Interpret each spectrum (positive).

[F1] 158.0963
91.0541 4
115.0528 9
116.0621 4
117.0583 11
129.0694 3
130.0644 8 C9H8N+
142.0653 10 C10H8N+
143.0727 100 C10H9N+•
144.0754 13
156.0814 8
158.0956 16 C11H12N+ precursor
-> Ion formula C11H12N+; adduct and structure open. Possibly formed in the source. Confidence 1.00. Retention 116 s.

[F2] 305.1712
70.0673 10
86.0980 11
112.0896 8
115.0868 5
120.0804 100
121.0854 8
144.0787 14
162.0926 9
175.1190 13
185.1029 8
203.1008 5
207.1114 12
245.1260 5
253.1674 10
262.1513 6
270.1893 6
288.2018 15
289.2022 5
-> Unknown. Retention 184 s.

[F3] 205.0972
91.0546 4 C7H7+
115.0544 18 C9H7+
117.0581 12 C8H7N+•
118.0650 90 C8H8N+
119.0687 7
130.0647 19 C9H8N+ indolylmethyl (quinolinium)
132.0804 34 C9H10N+
142.0649 22 C10H8N+
143.0727 50 C10H9N+•
144.0804 48 C10H10N+
145.0832 4
146.0597 100 C9H8NO+
147.0624 6
155.0604 5
159.0915 16 C10H11N2+ tryptophan immonium
170.0603 18 C11H8NO+
188.0701 15 C11H10NO2+
-> [M+H]+, C11H12N2O2, NC(Cc1c[nH]c2ccccc12)C(=O)O, Tryptophan [level 2] Isomers are not excluded. Class: Organoheterocyclic compounds / Indoles and derivatives. Retention 53 s.

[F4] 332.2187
70.0639 5
86.0964 47 C5H12N+
110.0715 9 C5H8N3+
116.0729 5
120.0823 13
127.0879 5
128.1064 15 C7H14NO+
129.1031 13 C6H13N2O+
143.1188 6 C7H15N2O+
149.0565 10 C4H9N2O4+
152.0794 6
173.1282 100 C8H17N2O2+
174.1361 6
194.0827 16
225.0993 9
-> Likely formula C15H29N3O5 ([M+H]+, ion C15H30N3O5+). Class: Carboxylic acids and derivatives. Confidence 0.93. Retention 207 s.
Candidates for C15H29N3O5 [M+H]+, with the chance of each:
- 0.08 Ser-Leu-Leu, CC(C)CC(NC(=O)C(CC(C)C)NC(=O)C(N)CO)C(=O)O
- 0.05 Ser-Leu-Ile, CCC(C)C(NC(=O)C(CC(C)C)NC(=O)C(N)CO)C(=O)O
- 0.05 Ser-Ile-Ile, CCC(C)C(NC(=O)C(NC(=O)C(N)CO)C(C)CC)C(=O)O
- 0.04 Ser-Ile-Leu, CCC(C)C(NC(=O)C(N)CO)C(=O)NC(CC(C)C)C(=O)O
- 0.78 none of these

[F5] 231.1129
118.0645 5 C8H8N+
130.0649 18 C9H8N+ indolylmethyl (quinolinium)
143.0728 45 C10H9N+•
144.0790 11
146.0600 9 C9H8NO+
154.0653 13 C11H8N+
156.0807 11 C11H10N+
157.0885 11 C11H11N+•
158.0963 100 C11H12N+
159.0997 11
167.0724 5
168.0804 29 C12H10N+
169.0851 6
188.0704 4 C11H10NO2+
214.0863 4 C13H12NO2+
-> Level 2: Tetrahydroharman-3-carboxylic acid | C13H14N2O2 | [M+H]+ | CC1NC(C(=O)O)Cc2c1[nH]c1ccccc21. (Alkaloids and derivatives / Harmala alkaloids). Retention 111 s.

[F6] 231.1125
118.0655 4 C8H8N+
130.0653 20 C9H8N+ indolylmethyl (quinolinium)
143.0725 48 C10H9N+•
144.0798 13 C10H10N+
146.0600 8 C9H8NO+
154.0655 13 C11H8N+
155.0721 5
156.0816 11 C11H10N+
157.0884 16 C11H11N+•
158.0962 100 C11H12N+
159.0970 9
167.0725 4
168.0804 31 C12H10N+
169.0877 8
172.0775 3
188.0701 4 C11H10NO2+
214.0854 5 C13H12NO2+
-> [M+H]+ of Tetrahydroharman-3-carboxylic acid (C13H14N2O2); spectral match. CC1NC(C(=O)O)Cc2c1[nH]c1ccccc21. Class: Harmala alkaloids. Retention 154 s.

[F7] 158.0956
115.0549 10 C9H7+
116.0634 6
117.0572 13 C8H7N+•
118.0630 4
130.0653 13 C9H8N+
142.0653 13 C10H8N+
143.0416 4
143.0724 100 C10H9N+•
144.0758 14
156.0809 7
158.0931 13
-> Ion formula C11H12N+; adduct and structure open. Possibly formed in the source. Confidence 1.00. Retention 110 s.

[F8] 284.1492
70.0660 4 C4H8N+
105.0697 100 C8H9+
106.0737 10
116.0705 8 C5H10NO2+
122.0968 5 C8H12N+
134.0953 31
135.1013 11
201.0544 6
248.1287 15 C14H18NO3+
266.1391 71 C14H20NO4+
267.1394 4
-> Likely formula C14H21NO5 ([M+H]+, ion C14H22NO5+). Confidence 0.98. Retention 43 s.
Candidates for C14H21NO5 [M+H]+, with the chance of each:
- 0.14 3,4,5,6-tetrahydroxy-2-(2-phenylethylamino)hexanal, O=CC(NCCc1ccccc1)C(O)C(O)C(O)CO
- 0.05 OCC1OC(O)(CNCCc2ccccc2)C(O)C1O (in silico)
- 0.05 OC1COC(O)(CNCCc2ccccc2)C(O)C1O (in silico)
- 0.03 OCC1(O)OC(CNCCc2ccccc2)C(O)C1O
- 0.73 none of these

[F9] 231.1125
118.0655 6 C8H8N+
130.0652 19 C9H8N+ indolylmethyl (quinolinium)
143.0724 52 C10H9N+•
144.0784 10
146.0583 11
154.0646 14 C11H8N+
156.0807 13 C11H10N+
157.0876 11 C11H11N+•
158.0964 100 C11H12N+
159.0992 10
167.0729 5
168.0809 37 C12H10N+
169.0882 7
188.0708 5 C11H10NO2+
-> C13H14N2O2, seen as [M+H]+. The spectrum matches Tetrahydroharman-3-carboxylic acid, CC1NC(C(=O)O)Cc2c1[nH]c1ccccc21 (MSI level 2). (Alkaloids and derivatives / Harmala alkaloids). Retention 109 s.

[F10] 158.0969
115.0540 12 C9H7+
117.0590 9
128.0587 5
130.0638 13
142.0658 9 C10H8N+
143.0730 100 C10H9N+•
144.0772 6
156.0853 7
158.0966 12 C11H12N+ precursor
-> Ion formula C11H12N+; adduct and structure open. Possibly formed in the source. Confidence 1.00. Retention 156 s.

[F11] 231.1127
118.0615 6
125.0756 4
130.0638 20
143.0736 45 C10H9N+•
144.0783 13
146.0626 14
154.0656 11 C11H8N+
157.0884 14 C11H11N+•
158.0964 100 C11H12N+
159.1013 9
168.0800 28 C12H10N+
169.0860 8
170.0960 5 C12H12N+
181.0950 11
-> [M+H]+, C13H14N2O2, OC(=O)C1Cc2c([nH]c3ccccc23)C(C)N1, Tetrahydroharman-3-carboxylic acid [level 2]. (Harmala alkaloids). Retention 153 s.

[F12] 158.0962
115.0538 12 C9H7+
116.0607 8
117.0576 8
128.0507 4
130.0654 9 C9H8N+
142.0639 10
143.0725 100 C10H9N+•
144.0761 7
156.0786 6
158.0964 19 C11H12N+ precursor
-> Ion formula C11H12N+; adduct and structure open. Possibly formed in the source. Confidence 1.00. Retention 111 s.

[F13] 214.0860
130.0644 6 C9H8N+
141.0744 3
144.0805 8 C10H10N+
154.0650 33 C11H8N+
155.0695 8
167.0721 31 C12H9N+•
168.0802 100 C12H10N+
169.0856 19
170.0961 4
-> Likely formula C13H11NO2 ([M+H]+, ion C13H12NO2+). Confidence 0.95. Retention 112 s.
Candidates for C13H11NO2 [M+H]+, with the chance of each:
- 0.07 5-(1H-indol-3-yl)penta-2,4-dienoic acid, O=C(O)C=CC=Cc1c[nH]c2ccccc12
- 0.05 2-(3H-pyrrolo[1,2-a]indol-3-yl)acetic acid, O=C(O)CC1C=Cn2c1cc1ccccc12
- 0.88 none of these

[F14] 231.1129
118.0648 4 C8H8N+
130.0650 14 C9H8N+ indolylmethyl (quinolinium)
143.0725 41 C10H9N+•
144.0787 10
146.0607 8 C9H8NO+
154.0652 12 C11H8N+
156.0811 11 C11H10N+
157.0886 11 C11H11N+•
158.0966 100 C11H12N+
159.1002 9
167.0721 3
168.0805 28 C12H10N+
169.0853 6
188.0703 4 C11H10NO2+
214.0864 4 C13H12NO2+
-> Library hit: Tetrahydroharman-3-carboxylic acid; C13H14N2O2; [M+H]+; c12ccccc1c1c([nH]2)C(C)NC(C(=O)O)C1. Belongs to Harmala alkaloids. Retention 156 s.

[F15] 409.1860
144.0811 4 C10H10N+
146.0592 23 C9H8NO+
159.0896 3
188.0708 100 C11H10NO2+
189.0743 14
205.0978 22 C11H13N2O2+
-> Ion formula C22H25N4O4+; adduct and structure open. Class: Indoles and derivatives. Confidence 0.99. Retention 56 s.
Candidates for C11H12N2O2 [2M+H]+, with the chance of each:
- 0.30 Tryptophan, NC(Cc1c[nH]c2ccccc12)C(=O)O
- 0.70 none of these

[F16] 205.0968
115.0540 17 C9H7+
117.0581 9
118.0651 82 C8H8N+
119.0684 6
130.0655 15 C9H8N+ indolylmethyl (quinolinium)
132.0802 26 C9H10N+
142.0649 19 C10H8N+
143.0718 38
144.0796 44
145.0852 4
146.0600 100 C9H8NO+
147.0610 8
155.0612 5
159.0927 14
170.0595 16 C11H8NO+
188.0709 16 C11H10NO2+
-> Level 2: Tryptophan | C11H12N2O2 | [M+H]+ | OC(=O)C(N)Cc1c[nH]c2ccccc12. Class: Indoles and derivatives. Retention 52 s.

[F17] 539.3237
112.1114 6 C7H14N+
129.1380 19 C7H17N2+
147.0441 24 C9H7O2+
151.0764 6
155.1171 9 C8H15N2O+
191.0703 42 C11H11O3+
204.1022 8 C12H14NO2+
229.2014 5 C11H25N4O+
247.1442 9 C14H19N2O2+
248.1279 18 C14H18NO3+
275.1777 7
319.2025 23 C18H27N2O3+
360.2292 7
375.2409 23 C22H33NO4+•
376.2425 7
393.2858 18 C21H37N4O3+
394.2893 7
539.3228 100 C30H43N4O5+ precursor
-> Likely formula C30H42N4O5 ([M+H]+, ion C30H43N4O5+). Confidence 0.99. Retention 209 s.
Candidates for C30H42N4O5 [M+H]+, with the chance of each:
- 0.13 COc1ccc(C=CC(=O)N2CCCCNCCCNC(c3ccc(O)cc3)CC(=O)NCCC2)cc1OC (in silico)
- 0.87 none of these

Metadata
Source given for the study: food metagenome
Acquired on: maXis
Preparation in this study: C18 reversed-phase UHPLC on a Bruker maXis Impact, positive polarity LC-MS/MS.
This injection: setting: food; material: seitan; method: maXis Impact C18 RP-UHPLC positive mode
Data set: GFOP CMI workshop test data
